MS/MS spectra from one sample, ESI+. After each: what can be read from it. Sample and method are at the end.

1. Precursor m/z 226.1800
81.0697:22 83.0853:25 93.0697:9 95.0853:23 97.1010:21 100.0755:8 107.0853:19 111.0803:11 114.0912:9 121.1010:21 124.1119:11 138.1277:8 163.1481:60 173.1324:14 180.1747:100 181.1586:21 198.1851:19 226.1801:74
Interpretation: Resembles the [M+H-H2O]+ spectrum of Brassylic acid (O=C(O)CCCCCCCCCCCC(=O)O, m/z 227.1642); the precursor differs by +HN -O. Ion formula C13H24NO2+. The scaffold is a hypothesis. RT = 707 s.
Peaks: 81.0697: C6H9+ | 83.0853: C6H11+ | 93.0697: C7H9+ | 95.0853: C7H11+ | 97.1010: C7H13+ | 100.0755: C5H10NO+ | 107.0853: C8H11+ | 111.0803: C7H11O+ | 114.0912: C6H12NO+ | 121.1010: C9H13+ | 124.1119: C8H14N+ | 138.1277: C9H16N+ loss of C4H8O2 | 163.1481: C12H19+ loss of CH5NO2 | 173.1324: C13H17+ loss of 2 H2O + NH3 | 180.1747: C12H22N+ loss of CH2O2 | 181.1586: C12H21O+ loss of CH3NO | 226.1801: C13H24NO2+ (precursor)

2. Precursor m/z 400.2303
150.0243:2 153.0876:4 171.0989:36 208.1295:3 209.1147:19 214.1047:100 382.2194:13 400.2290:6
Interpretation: Best formula C18H35NO7 as [M+Na]+; not identified further. RT = 724 s.
Peaks: 171.0989: C7H16NaO3+ | 209.1147: C10H18NaO3+ | 214.1047: C8H17NNaO4+ | 382.2194: C18H33NNaO6+ loss of H2O | 400.2290: C18H35NNaO7+ (precursor)

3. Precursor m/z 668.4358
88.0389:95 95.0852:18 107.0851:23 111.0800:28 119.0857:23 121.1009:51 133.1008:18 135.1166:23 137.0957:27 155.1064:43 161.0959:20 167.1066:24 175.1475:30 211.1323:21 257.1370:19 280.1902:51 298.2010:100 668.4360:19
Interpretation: Ion formula probably C36H62NO10+. Estimated probability 0.85. RT = 745 s.
Peaks: 88.0389: C3H6NO2+ | 95.0852: C7H11+ | 107.0851: C8H11+ | 111.0800: C7H11O+ | 119.0857: C9H11+ | 121.1009: C9H13+ | 133.1008: C10H13+ | 135.1166: C10H15+ | 137.0957: C9H13O+ | 155.1064: C9H15O2+ | 161.0959: C11H13O+ | 167.1066: C10H15O2+ | 175.1475: C13H19+ | 211.1323: C12H19O3+ | 257.1370: C13H21O5+ | 280.1902: C16H26NO3+ | 298.2010: C16H28NO4+ | 668.4360: C36H62NO10+ (precursor)

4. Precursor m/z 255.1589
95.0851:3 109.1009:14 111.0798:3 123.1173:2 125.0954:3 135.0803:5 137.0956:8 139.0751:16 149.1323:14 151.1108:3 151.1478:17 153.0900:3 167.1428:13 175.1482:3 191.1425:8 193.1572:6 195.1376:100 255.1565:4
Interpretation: Ion C14H23O4+, likely [M+H]+ of C14H22O4; structure open. Estimated probability 0.91. RT = 802 s.
Peaks: 109.1009: C8H13+ | 135.0803: C9H11O+ | 137.0956: C9H13O+ | 139.0751: C8H11O2+ | 149.1323: C11H17+ | 151.1478: C11H19+ | 167.1428: C11H19O+ loss of C3H4O3 | 191.1425: C13H19O+ loss of CH2O2 + H2O | 195.1376: C12H19O2+ loss of C2H4O2 | 255.1565: C14H23O4+ (precursor)

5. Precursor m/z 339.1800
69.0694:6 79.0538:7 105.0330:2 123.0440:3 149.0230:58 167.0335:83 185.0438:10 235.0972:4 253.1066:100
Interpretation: Ion C18H27O6+, likely [M+H]+ of C18H26O6; structure open. Class: Benzene and substituted derivatives. Estimated probability 0.99. RT = 834 s.
Candidates for C18H26O6 [M+H]+, with the chance of each: 0.29 bis(3-hydroxy-2,2-dimethylpropyl) benzene-1,4-dicarboxylate, CC(C)(CO)COC(=O)c1ccc(C(=O)OCC(C)(C)CO)cc1 | 0.19 bis(5-hydroxypentyl) benzene-1,4-dicarboxylate, O=C(OCCCCCO)c1ccc(C(=O)OCCCCCO)cc1 | 0.52 none of these
Peaks: 69.0694: C5H9+ | 79.0538: C6H7+ | 149.0230: C8H5O3+ | 167.0335: C8H7O4+ | 185.0438: C8H9O5+ | 253.1066: C13H17O5+ loss of C5H10O

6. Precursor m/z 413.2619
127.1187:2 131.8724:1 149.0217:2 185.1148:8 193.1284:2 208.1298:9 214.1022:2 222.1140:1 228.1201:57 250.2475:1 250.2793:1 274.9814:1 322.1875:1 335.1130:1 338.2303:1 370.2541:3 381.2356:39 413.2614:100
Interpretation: Ion C19H38N2NaO6+, likely [M+Na]+ of C19H38N2O6; structure open. Estimated probability 0.94. RT = 759 s.
Peaks: 185.1148: C8H18NaO3+ | 208.1298: C10H19NNaO2+ | 228.1201: C9H19NNaO4+ | 381.2356: C18H34N2NaO5+ loss of CH4O | 413.2614: C19H38N2NaO6+ (precursor)

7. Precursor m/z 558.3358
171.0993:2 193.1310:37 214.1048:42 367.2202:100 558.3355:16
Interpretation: Not annotated. RT = 726 s

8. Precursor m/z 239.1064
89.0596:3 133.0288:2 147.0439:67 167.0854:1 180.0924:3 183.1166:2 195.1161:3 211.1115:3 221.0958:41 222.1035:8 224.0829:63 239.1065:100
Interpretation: The ion is C16H15O2+. Estimated probability 1.00. RT = 844 s.
Peaks: 147.0439: C9H7O2+ loss of C7H8 | 211.1115: C15H15O+ loss of CO | 221.0958: C16H13O+ loss of H2O | 222.1035: C16H14O+• | 224.0829: C15H12O2+• | 239.1065: C16H15O2+ (precursor)

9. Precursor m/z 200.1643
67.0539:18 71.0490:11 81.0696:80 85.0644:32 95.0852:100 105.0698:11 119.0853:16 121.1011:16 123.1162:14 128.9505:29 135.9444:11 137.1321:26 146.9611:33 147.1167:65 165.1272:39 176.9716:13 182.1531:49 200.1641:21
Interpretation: The ion is C11H22NO2+. Estimated probability 0.96. RT = 728 s.
Peaks: 67.0539: C5H7+ | 71.0490: C4H7O+ | 81.0696: C6H9+ | 85.0644: C5H9O+ | 95.0852: C7H11+ | 105.0698: C8H9+ loss of C3H13NO2 | 119.0853: C9H11+ loss of C2H11NO2 | 121.1011: C9H13+ loss of C2H9NO2 | 123.1162: C9H15+ loss of C2H7NO2 | 137.1321: C10H17+ loss of CH5NO2 | 147.1167: C11H15+ loss of 2 H2O + NH3 | 165.1272: C11H17O+ loss of H2O + NH3 | 182.1531: C11H20NO+ loss of H2O | 200.1641: C11H22NO2+ (precursor)

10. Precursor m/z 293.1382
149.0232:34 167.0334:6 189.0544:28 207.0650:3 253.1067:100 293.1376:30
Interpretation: Ion formula probably C16H21O5+. Estimated probability 0.78. RT = 764 s.
Peaks: 149.0232: C8H5O3+ | 167.0334: C8H7O4+ | 189.0544: C11H9O3+ | 253.1067: C13H17O5+ loss of C3H4 | 293.1376: C16H21O5+ (precursor)

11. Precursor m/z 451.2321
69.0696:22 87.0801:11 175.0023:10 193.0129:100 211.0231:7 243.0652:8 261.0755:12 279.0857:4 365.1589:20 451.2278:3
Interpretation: Ion formula probably C24H35O8+. Estimated probability 0.58. RT = 858 s.
Peaks: 69.0696: C5H9+ | 87.0801: C5H11O+ | 193.0129: C9H5O5+ | 211.0231: C9H7O6+ | 243.0652: C14H11O4+ | 261.0755: C14H13O5+ | 279.0857: C14H15O6+ | 365.1589: C19H25O7+ loss of C5H10O | 451.2278: C24H35O8+ (precursor)

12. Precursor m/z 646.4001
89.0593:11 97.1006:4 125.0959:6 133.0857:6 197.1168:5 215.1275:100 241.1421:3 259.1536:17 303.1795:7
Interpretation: Ion C29H60NO14+, likely [M+NH4]+ of C29H56O14; structure open. Estimated probability 0.99. RT = 677 s.
Candidates for C29H56O14 [M+NH4]+, with the chance of each: 0.16 O=C(O)CCCCCCCC(=O)OCCOCCOCCOCCOCCOCCOCCOCCOCCOCCO (in silico) | 0.84 none of these
Peaks: 89.0593: C4H9O2+ | 125.0959: C8H13O+ | 133.0857: C6H13O3+ | 197.1168: C11H17O3+ | 215.1275: C11H19O4+ | 259.1536: C13H23O5+ | 303.1795: C15H27O6+

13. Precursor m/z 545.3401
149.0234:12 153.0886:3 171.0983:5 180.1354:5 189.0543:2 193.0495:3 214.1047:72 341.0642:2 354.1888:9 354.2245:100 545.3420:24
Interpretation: Unassigned. RT = 853 s

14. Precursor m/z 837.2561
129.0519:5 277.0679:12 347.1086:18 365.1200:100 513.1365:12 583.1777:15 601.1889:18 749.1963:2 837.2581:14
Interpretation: Ion C40H46NaO18+, likely [M+Na]+ of C40H46O18; structure open. Estimated probability 0.97. RT = 882 s.
Candidates for C40H46O18 [M+Na]+, with the chance of each: 0.14 O=C(OCCOCCO)c1ccccc1C(=O)OCCOCCOC(=O)c1ccccc1C(=O)OCCOCCOC(=O)c1ccccc1C(=O)OCCOCCO (in silico) | 0.04 COCC(O)COC(=O)c1ccccc1C(=O)OCCOCCOC(=O)c1ccccc1C(=O)OCCOCCOC(=O)c1ccccc1C(=O)OCC(O)COC (in silico) | 0.82 none of these
Peaks: 129.0519: C4H10NaO3+ | 277.0679: C12H14NaO6+ | 347.1086: C16H20NaO7+ | 365.1200: C16H22NaO8+ | 583.1777: C28H32NaO12+ | 837.2581: C40H46NaO18+ (precursor)

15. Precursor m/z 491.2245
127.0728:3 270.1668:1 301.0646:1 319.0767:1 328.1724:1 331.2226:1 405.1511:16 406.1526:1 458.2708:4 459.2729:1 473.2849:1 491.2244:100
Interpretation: Ion C24H36NaO9+, likely [M+Na]+ of C24H36O9; structure open. Class: Benzene and substituted derivatives. Estimated probability 0.91. RT = 856 s.
Peaks: 127.0728: C5H12NaO2+ | 331.2226: C19H32NaO3+ | 405.1511: C19H26NaO8+ loss of C5H10O | 491.2244: C24H36NaO9+ (precursor)

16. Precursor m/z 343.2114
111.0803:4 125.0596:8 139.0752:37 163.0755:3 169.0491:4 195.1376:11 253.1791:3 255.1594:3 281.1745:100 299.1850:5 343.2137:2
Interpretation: Ion formula probably C18H31O6+. Estimated probability 0.89. RT = 819 s.
Peaks: 125.0596: C7H9O2+ | 139.0752: C8H11O2+ | 195.1376: C12H19O2+ | 281.1745: C16H25O4+ loss of C2H6O2 | 299.1850: C16H27O5+ loss of C2H4O | 343.2137: C18H31O6+ (precursor)

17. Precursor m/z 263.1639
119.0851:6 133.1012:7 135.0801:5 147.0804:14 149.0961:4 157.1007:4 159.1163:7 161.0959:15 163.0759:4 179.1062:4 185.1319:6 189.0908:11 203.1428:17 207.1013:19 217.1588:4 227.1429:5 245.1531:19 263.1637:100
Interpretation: The ion is C16H23O3+. Estimated probability 1.00. RT = 718 s.
Peaks: 119.0851: C9H11+ | 133.1012: C10H13+ | 135.0801: C9H11O+ | 147.0804: C10H11O+ | 149.0961: C10H13O+ | 157.1007: C12H13+ | 159.1163: C12H15+ | 161.0959: C11H13O+ | 163.0759: C10H11O2+ | 179.1062: C11H15O2+ loss of C5H8O | 185.1319: C14H17+ loss of C2H6O3 | 189.0908: C12H13O2+ loss of C4H10O | 203.1428: C14H19O+ loss of C2H4O2 | 207.1013: C12H15O3+ loss of C4H8 | 217.1588: C15H21O+ loss of CH2O2 | 227.1429: C16H19O+ loss of 2 H2O | 245.1531: C16H21O2+ loss of H2O | 263.1637: C16H23O3+ (precursor)

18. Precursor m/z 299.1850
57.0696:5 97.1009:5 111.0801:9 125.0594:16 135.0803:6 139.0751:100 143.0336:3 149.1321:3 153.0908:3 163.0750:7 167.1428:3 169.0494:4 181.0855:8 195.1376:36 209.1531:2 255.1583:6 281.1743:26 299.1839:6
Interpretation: The ion is C16H27O5+. Estimated probability 0.99. RT = 804 s.
Peaks: 57.0696: C4H9+ | 97.1009: C7H13+ | 111.0801: C7H11O+ | 125.0594: C7H9O2+ | 135.0803: C9H11O+ | 139.0751: C8H11O2+ | 163.0750: C10H11O2+ | 181.0855: C10H13O3+ | 195.1376: C12H19O2+ | 255.1583: C14H23O4+ loss of C2H4O | 281.1743: C16H25O4+ loss of H2O | 299.1839: C16H27O5+ (precursor)

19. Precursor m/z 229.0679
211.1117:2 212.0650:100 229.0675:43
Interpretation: Ion C14H13OS+, likely [M+H]+ of C14H12OS; structure open. Estimated probability 0.77. RT = 776 s.
Candidates for C14H12OS [M+H]+, with the chance of each: 0.17 2,8-dimethyldibenzothiophene 5-oxide, Cc1ccc2c(c1)-c1cc(C)ccc1S2=O | 0.05 2-methyl-9H-thioxanthene 10-oxide, Cc1ccc2c(c1)Cc1ccccc1S2=O | 0.03 2-methylsulfinyl-9H-fluorene, CS(=O)c1ccc2c(c1)Cc1ccccc1-2 | 0.03 3,7-dimethyldibenzothiophene 5-oxide, Cc1ccc2c(c1)S(=O)c1cc(C)ccc1-2 | 0.72 none of these
Peaks: 212.0650: C14H12S+• | 229.0675: C14H13OS+ (precursor)

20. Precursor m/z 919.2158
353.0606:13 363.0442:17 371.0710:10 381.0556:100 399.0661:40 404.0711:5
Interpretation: No annotation. RT = 809 s

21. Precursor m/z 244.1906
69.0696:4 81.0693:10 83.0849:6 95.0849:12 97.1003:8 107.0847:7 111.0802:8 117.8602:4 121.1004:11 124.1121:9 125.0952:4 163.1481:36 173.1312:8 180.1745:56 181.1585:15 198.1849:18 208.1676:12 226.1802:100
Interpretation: Ion C13H26NO3+, likely [M+H]+ of C13H25NO3; structure open. Class: Fatty Acyls. Estimated probability 0.97. RT = 709 s.
Candidates for C13H25NO3 [M+H]+, with the chance of each: 0.21 13-amino-13-oxotridecanoic acid, NC(=O)CCCCCCCCCCCC(=O)O (in silico) | 0.79 none of these
Peaks: 81.0693: C6H9+ | 83.0849: C6H11+ | 95.0849: C7H11+ | 97.1003: C7H13+ | 107.0847: C8H11+ | 111.0802: C7H11O+ | 121.1004: C9H13+ | 124.1121: C8H14N+ | 125.0952: C8H13O+ | 163.1481: C12H19+ loss of CH7NO3 | 173.1312: C13H17+ loss of H9NO3 | 180.1745: C12H22N+ loss of CH2O2 + H2O | 181.1585: C12H21O+ loss of CH5NO2 | 198.1849: C12H24NO+ loss of CH2O2 | 226.1802: C13H24NO2+ loss of H2O

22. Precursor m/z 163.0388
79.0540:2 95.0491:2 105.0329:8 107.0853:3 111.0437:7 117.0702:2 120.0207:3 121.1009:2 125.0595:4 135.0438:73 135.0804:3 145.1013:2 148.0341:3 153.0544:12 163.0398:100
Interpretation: The ion is C9H7O3+. May be an in-source fragment. Estimated probability 0.94. RT = 742 s.
Peaks: 105.0329: C7H5O+ loss of C2H2O2 | 135.0438: C8H7O2+ loss of CO | 163.0398: C9H7O3+ (precursor)

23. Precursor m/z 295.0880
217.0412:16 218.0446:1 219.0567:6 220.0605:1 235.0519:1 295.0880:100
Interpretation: Ion C18H16O2P+, likely [M+H]+ of C18H15O2P; structure open. Class: Benzene and substituted derivatives. Estimated probability 0.96. RT = 791 s.
Candidates for C18H15O2P [M+H]+, with the chance of each: 0.30 O=P(c1ccccc1)(c1ccccc1)c1ccccc1O | 0.17 Phenol, 4-(diphenylphosphinyl)-, O=P(c1ccccc1)(c1ccccc1)c1ccc(O)cc1 | 0.06 3-diphenylphosphorylphenol, O=P(c1ccccc1)(c1ccccc1)c1cccc(O)c1 | 0.04 O=P(Oc1ccccc1)(c1ccccc1)c1ccccc1 | 0.03 c1ccc(P2(c3ccccc3)(c3ccccc3)OO2)cc1 | 0.40 none of these
Peaks: 217.0412: C12H10O2P+ loss of C6H6 | 219.0567: C12H12O2P+ loss of C6H4 | 295.0880: C18H16O2P+ (precursor)

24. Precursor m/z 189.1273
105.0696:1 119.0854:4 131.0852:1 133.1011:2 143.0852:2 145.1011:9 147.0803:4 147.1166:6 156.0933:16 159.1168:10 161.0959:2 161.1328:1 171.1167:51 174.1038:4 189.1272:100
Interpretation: The ion is C13H17O+. Estimated probability 1.00. RT = 670 s.
Peaks: 119.0854: C9H11+ loss of C4H6O | 143.0852: C11H11+ loss of C2H6O | 145.1011: C11H13+ loss of C2H4O | 147.0803: C10H11O+ loss of C3H6 | 147.1166: C11H15+ loss of C2H2O | 156.0933: C12H12+• | 159.1168: C12H15+ loss of CH2O | 171.1167: C13H15+ loss of H2O | 189.1272: C13H17O+ (precursor)

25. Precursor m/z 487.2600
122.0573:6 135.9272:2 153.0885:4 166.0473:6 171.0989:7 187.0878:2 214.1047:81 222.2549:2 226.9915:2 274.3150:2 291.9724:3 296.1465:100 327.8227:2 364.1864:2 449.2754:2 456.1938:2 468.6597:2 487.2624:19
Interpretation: No confident match or formula. RT = 673 s

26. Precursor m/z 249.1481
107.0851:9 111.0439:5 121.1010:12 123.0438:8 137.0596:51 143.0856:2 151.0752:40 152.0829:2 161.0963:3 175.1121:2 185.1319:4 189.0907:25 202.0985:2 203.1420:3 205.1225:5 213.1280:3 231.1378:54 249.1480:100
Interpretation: The ion is C15H21O3+. Estimated probability 1.00. RT = 729 s.
Peaks: 107.0851: C8H11+ | 111.0439: C6H7O2+ | 121.1010: C9H13+ | 123.0438: C7H7O2+ | 137.0596: C8H9O2+ | 151.0752: C9H11O2+ loss of C6H10O | 161.0963: C11H13O+ loss of C4H8O2 | 175.1121: C12H15O+ loss of C3H6O2 | 185.1319: C14H17+ loss of CH2O2 + H2O | 189.0907: C12H13O2+ loss of C3H8O | 203.1420: C14H19O+ loss of CH2O2 | 205.1225: C13H17O2+ loss of C2H4O | 231.1378: C15H19O2+ loss of H2O | 249.1480: C15H21O3+ (precursor)

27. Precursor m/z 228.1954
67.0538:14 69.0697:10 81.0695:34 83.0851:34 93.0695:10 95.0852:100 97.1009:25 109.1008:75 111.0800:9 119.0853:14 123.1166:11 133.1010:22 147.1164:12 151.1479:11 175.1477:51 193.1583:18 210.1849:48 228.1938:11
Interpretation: The ion is C13H26NO2+. Class: Fatty Acyls. Estimated probability 1.00. RT = 794 s.
Peaks: 67.0538: C5H7+ | 69.0697: C5H9+ | 81.0695: C6H9+ | 83.0851: C6H11+ | 93.0695: C7H9+ | 95.0852: C7H11+ | 97.1009: C7H13+ | 109.1008: C8H13+ | 111.0800: C7H11O+ | 119.0853: C9H11+ | 123.1166: C9H15+ | 133.1010: C10H13+ loss of C3H13NO2 | 147.1164: C11H15+ loss of C2H11NO2 | 151.1479: C11H19+ loss of C2H7NO2 | 175.1477: C13H19+ loss of 2 H2O + NH3 | 193.1583: C13H21O+ loss of H2O + NH3 | 210.1849: C13H24NO+ loss of H2O | 228.1938: C13H26NO2+ (precursor)

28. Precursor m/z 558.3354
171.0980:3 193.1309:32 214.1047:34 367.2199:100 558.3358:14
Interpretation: Unassigned. RT = 716 s

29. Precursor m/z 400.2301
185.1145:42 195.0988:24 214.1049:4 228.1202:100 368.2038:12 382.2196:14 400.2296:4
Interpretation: Ion C18H35NNaO7+, likely [M+Na]+ of C18H35NO7; structure open. Estimated probability 0.83. RT = 754 s.
Peaks: 185.1145: C8H18NaO3+ | 195.0988: C9H16NaO3+ | 214.1049: C8H17NNaO4+ | 228.1202: C9H19NNaO4+ | 368.2038: C17H31NNaO6+ loss of CH4O | 382.2196: C18H33NNaO6+ loss of H2O | 400.2296: C18H35NNaO7+ (precursor)

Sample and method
Mass spectrometer: Q Exactive
Run type: blank
Project: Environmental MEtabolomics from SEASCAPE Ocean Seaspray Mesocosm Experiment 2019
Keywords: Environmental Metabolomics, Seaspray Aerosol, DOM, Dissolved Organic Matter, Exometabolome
